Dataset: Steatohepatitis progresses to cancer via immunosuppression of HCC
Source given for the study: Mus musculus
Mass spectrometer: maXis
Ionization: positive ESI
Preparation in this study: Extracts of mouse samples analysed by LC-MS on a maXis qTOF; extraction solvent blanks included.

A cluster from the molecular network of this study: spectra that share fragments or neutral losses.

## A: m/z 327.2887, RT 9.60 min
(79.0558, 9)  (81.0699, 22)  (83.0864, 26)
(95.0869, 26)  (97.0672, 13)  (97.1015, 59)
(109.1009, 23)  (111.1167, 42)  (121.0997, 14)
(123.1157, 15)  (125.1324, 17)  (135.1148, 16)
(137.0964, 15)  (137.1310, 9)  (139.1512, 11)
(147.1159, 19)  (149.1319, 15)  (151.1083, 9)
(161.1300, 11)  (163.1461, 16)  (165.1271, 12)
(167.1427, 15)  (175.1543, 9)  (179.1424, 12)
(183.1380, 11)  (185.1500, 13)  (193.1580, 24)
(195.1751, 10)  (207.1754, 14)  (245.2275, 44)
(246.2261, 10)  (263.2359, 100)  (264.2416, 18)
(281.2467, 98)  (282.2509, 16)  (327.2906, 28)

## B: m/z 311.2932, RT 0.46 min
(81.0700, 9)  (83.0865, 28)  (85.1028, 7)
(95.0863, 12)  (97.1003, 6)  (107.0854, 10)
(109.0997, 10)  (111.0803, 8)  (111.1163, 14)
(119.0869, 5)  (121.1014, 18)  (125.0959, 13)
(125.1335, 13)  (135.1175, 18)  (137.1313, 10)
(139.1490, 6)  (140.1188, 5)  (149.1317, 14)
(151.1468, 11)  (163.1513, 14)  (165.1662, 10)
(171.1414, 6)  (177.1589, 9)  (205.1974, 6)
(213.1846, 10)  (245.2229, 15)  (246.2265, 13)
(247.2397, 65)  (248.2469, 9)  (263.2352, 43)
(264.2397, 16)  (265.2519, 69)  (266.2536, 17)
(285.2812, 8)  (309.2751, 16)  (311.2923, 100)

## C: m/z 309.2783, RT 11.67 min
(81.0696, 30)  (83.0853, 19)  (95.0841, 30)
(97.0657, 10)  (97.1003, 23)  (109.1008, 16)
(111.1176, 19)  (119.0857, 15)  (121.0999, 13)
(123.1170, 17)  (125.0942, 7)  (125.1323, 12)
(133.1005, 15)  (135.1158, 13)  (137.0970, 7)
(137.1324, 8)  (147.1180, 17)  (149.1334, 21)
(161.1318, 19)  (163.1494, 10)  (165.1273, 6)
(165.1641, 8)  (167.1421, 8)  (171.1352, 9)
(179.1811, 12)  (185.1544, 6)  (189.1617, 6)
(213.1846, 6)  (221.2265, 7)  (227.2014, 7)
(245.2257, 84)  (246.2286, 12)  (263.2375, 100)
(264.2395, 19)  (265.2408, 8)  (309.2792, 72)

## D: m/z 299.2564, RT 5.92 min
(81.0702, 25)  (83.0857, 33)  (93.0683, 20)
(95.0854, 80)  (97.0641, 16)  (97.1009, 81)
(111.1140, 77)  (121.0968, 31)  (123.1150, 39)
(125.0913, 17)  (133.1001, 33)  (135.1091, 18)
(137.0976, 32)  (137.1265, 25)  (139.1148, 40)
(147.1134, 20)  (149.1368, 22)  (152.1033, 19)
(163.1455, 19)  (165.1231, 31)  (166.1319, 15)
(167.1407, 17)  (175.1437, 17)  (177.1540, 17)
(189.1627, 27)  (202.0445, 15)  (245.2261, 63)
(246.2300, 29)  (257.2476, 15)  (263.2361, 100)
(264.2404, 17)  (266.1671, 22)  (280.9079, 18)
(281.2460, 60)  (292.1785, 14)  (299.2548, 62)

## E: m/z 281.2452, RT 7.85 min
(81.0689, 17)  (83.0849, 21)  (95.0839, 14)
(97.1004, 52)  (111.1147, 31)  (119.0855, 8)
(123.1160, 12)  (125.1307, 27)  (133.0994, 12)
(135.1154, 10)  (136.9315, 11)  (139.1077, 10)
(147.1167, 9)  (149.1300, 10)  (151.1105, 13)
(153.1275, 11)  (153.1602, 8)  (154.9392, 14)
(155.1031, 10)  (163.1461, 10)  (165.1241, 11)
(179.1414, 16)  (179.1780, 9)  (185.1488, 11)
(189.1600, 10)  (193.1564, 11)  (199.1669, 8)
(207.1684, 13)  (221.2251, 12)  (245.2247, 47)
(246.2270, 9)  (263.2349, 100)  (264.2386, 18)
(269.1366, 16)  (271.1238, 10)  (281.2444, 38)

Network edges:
A vs C: delta m/z 18.0104, +H2O
B vs C: delta m/z 2.0149, +H2
C vs E: delta m/z 28.0331, +C2H4
A vs D: delta m/z 28.0323, +C2H4

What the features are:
C: Fragments: 263.2375 C18H31O+, 245.2257 C18H29+. C20H37O2+; most likely C20H36O2 as [M+H]+. No structure assigned. Class: Fatty Acyls. (p = 0.97)
A: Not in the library, but it fragments like FA 18:1 ethyl ester offset by +15.9949 = +O. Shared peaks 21, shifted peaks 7. That gives C20H38O3 ([M+H]+). Treat the relationship as a lead only.
B: C20H39O2+; most likely C20H38O2 as [M+H]+. No structure assigned. (p = 0.94)
E: The ion is C18H33O2+. Class: Fatty Acyls.
D: The ion is C18H35O3+. (p = 0.99)
